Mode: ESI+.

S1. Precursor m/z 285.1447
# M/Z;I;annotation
70.0654;13;C4H8N+
89.0598;6;C4H9O2+ (loss of C9H12N2O3)
127.0868;16;C6H11N2O+ (loss of C7H10O4)
142.1230;26;C8H16NO+ (loss of C5H5NO4)
155.0818;9;C7H11N2O2+ (loss of C6H10O3)
161.1075;13;C10H13N2+ (loss of C3H8O5)
172.0408;5;
185.8720;5;
188.0685;6;
189.1024;13;C11H13N2O+ (loss of C2H8O4)
203.1183;24;C12H15N2O+ (loss of CH6O4)
204.1219;7;
219.1131;9;C12H15N2O2+ (loss of CH6O3)
221.1286;13;C12H17N2O2+ (loss of CH2O2 + H2O)
231.1129;18;C13H15N2O2+ (loss of 3 H2O)
249.1236;17;C13H17N2O3+ (loss of 2 H2O)
267.1343;14;C13H19N2O4+ (loss of H2O)
285.1445;100;precursor
What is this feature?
C13H21N2O5+; most likely C13H20N2O5 as [M+H]+. No structure assigned. tR 98 s.

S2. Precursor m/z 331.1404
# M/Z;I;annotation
70.0654;15;C4H8N+
84.0445;28;C4H6NO+
84.0808;9;C5H10N+
86.0965;10;C5H12N+
91.8911;7;
130.0654;14;C9H8N+
146.0604;8;C9H8NO+ (loss of C7H11N3O3)
157.0760;65;C10H9N2+ (loss of C6H10N2O4)
158.0795;8;
175.0866;8;C10H11N2O+ (loss of C6H8N2O3)
181.0611;15;C8H9N2O3+ (loss of C8H10N2O)
184.0430;15;
202.0982;7;C11H12N3O+ (loss of C5H7NO3)
229.1551;8;
268.1082;30;C15H14N3O2+ (loss of CH5NO2)
296.1029;100;C16H14N3O3+ (loss of H2O + NH3)
297.1060;19;
313.1295;23;C16H17N4O3+ (loss of H2O)
Which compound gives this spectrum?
Composition C16H19N4O4+; not identified further. tR 97 s.

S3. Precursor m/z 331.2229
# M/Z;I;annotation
70.0655;20;C4H8N+
84.0809;100;C5H10N+
85.0845;6;
86.0967;5;C5H12N+
91.8914;5;
111.0446;5;C6H7O2+
120.0812;5;C8H10N+
130.0866;100;C6H12NO2+
131.0900;5;
167.0709;6;C9H11O3+ (loss of C7H20N2O2)
171.1129;7;C8H15N2O2+ (loss of C8H16O3)
184.0433;15;
184.1338;6;C10H18NO2+ (loss of C6H13NO3)
229.1552;13;C11H21N2O3+ (loss of C5H10O2)
230.1589;5;
268.1909;22;C15H26NO3+ (loss of CH5NO2)
269.1952;5;
331.2227;71;precursor
What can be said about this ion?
C16H31N2O5+; most likely C16H30N2O5 as [M+H]+. No structure assigned. Likely class: Carboxylic acids and derivatives. tR 93 s.
Chance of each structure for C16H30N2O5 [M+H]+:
  NC(CCCCNC(=O)CCCCCCCCC(=O)O)C(=O)O (in silico) (0.12)
  NCCCCC(NC(=O)CCCCCCCCC(=O)O)C(=O)O (in silico) (0.07)
  none of these (0.81)

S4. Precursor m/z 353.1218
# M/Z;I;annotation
70.0655;8;C4H8N+
72.0811;5;C4H10N+
84.0809;5;C5H10N+
86.0965;6;C5H12N+
107.0606;5;C6H7N2+
119.0599;5;C7H7N2+
120.0811;15;C8H10N+
129.1027;8;C6H13N2O+
141.0661;7;C6H9N2O2+
144.1022;20;C7H14NO2+
152.9170;5;
159.0764;6;C6H11N2O3+ (loss of C10H7N2NaO)
166.0865;13;C9H12NO2+ (loss of C7H6N3NaO2)
175.1233;9;C11H15N2+ (loss of C5H3N2NaO4)
187.0713;9;C7H11N2O4+ (loss of C9H7N2Na)
255.1066;5;
336.1557;14;
353.1222;100;precursor
Best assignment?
Composition C16H18N4NaO4+; not identified further. Another ion of the same compound would help confirm this. tR 97 s.

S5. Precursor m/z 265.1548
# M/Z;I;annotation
72.0810;4;C4H10N+ valine immonium
120.0810;100;C8H10N+ phenylalanine immonium
121.0843;9;
188.0709;19;
265.1547;38;precursor
Annotation?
[M+H]+, C14H20N2O3, CC(C)C(NC(=O)C(N)Cc1ccccc1)C(=O)O, Phenylalanylvaline [level 2]. tR 93 s.

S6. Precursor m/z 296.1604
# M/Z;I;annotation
84.0445;4;C4H6NO+
84.0809;6;C5H10N+
120.0811;20;C8H10N+ (loss of C6H12N2O4)
121.0841;4;
136.0760;5;C8H10NO+ (loss of C6H12N2O3)
149.1075;6;C9H13N2+ (loss of C5H9NO4)
163.0391;5;C9H7O3+ (loss of C5H15N3O)
166.0864;8;C9H12NO2+ (loss of C5H10N2O2)
191.1182;100;C11H15N2O+ (loss of C3H7NO3)
192.1216;11;
212.1393;5;C10H18N3O2+ (loss of C4H4O2)
233.1284;4;C13H17N2O2+ (loss of CH5NO2)
236.1392;5;C12H18N3O2+ (loss of C2H4O2)
252.1712;5;C13H22N3O2+ (loss of CO2)
254.1501;34;C12H20N3O3+ (loss of C2H2O)
296.1593;7;precursor
Best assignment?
Ion formula probably C14H22N3O4+. tR 107 s.
Chance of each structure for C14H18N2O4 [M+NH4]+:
  2-(2-acetamidopropanoylamino)-3-phenylpropanoic acid, CC(=O)NC(C)C(=O)NC(Cc1ccccc1)C(=O)O (0.15)
  none of these (0.85)

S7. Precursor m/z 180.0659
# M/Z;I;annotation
70.9421;6;
79.0544;5;C6H7+ (loss of C3H3NO3)
80.0497;4;C5H6N+ (loss of C4H4O3)
106.0653;20;C7H8N+ (loss of C2H2O3)
108.0445;82;C6H6NO+ (loss of C3H4O2)
109.0480;6;
111.9685;28;
120.0810;100;
121.0843;8;
129.9792;4;
134.0603;37;C8H8NO+ (loss of CH2O2)
139.9636;8;
152.0707;38;C8H10NO2+ (loss of CO)
153.0743;4;
157.9739;4;
180.0661;6;precursor
Best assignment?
Composition C9H10NO3+; not identified further. tR 92 s.
Chance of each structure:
  2-[2-formyl-5-(hydroxymethyl)pyrrol-1-yl]propanoic acid, CC(C(=O)O)n1c(C=O)ccc1CO as [M+H-H2O]+ (in silico) (0.12)
  CC1C(=O)OCc2ccc(C=O)n21 as [M+H]+ (0.08)
  none of these (0.80)

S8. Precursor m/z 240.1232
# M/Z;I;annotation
73.0288;14;C3H5O2+ (loss of C9H13NO2)
82.0653;11;C5H8N+ (loss of C7H10O4)
84.9599;11;
85.0650;19;C5H9O+ (loss of C7H9NO3)
89.0597;34;C4H9O2+ (loss of C8H9NO2)
94.0653;11;C6H8N+ (loss of C6H10O4)
108.0444;11;C6H6NO+ (loss of C6H12O3)
108.0811;14;C7H10N+ (loss of C5H8O4)
110.0603;20;C6H8NO+ (loss of C6H10O3)
124.0761;10;C7H10NO+ (loss of C5H8O3)
126.0553;10;C6H8NO2+ (loss of C6H10O2)
133.0865;19;C6H13O3+ (loss of C6H5NO)
134.0969;25;C9H12N+ (loss of C3H6O4)
148.1126;12;C10H14N+ (loss of C2H4O4)
192.1022;12;C11H14NO2+ (loss of CH4O2)
216.9508;15;
222.1124;31;C12H16NO3+ (loss of H2O)
240.1231;100;precursor
Annotation?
Composition C12H18NO4+; not identified further. tR 93 s.
Chance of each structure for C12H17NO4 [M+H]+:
  1-(5-carboxypentyl)pyrraline, O=Cc1ccc(CO)n1CCCCCC(=O)O (0.09)
  O=C1C(O)C23CCCOC2OCC32CCCN12 (0.04)
  none of these (0.87)

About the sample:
Organism or sample type: Homo sapiens
MS platform: Q Exactive
Study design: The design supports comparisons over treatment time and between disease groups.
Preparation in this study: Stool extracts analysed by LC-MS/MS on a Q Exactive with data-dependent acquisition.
Material: feces
Clinical group: Crohn's disease
Time: week 6
Project: Untargeted Metabolomics Samples UCSD
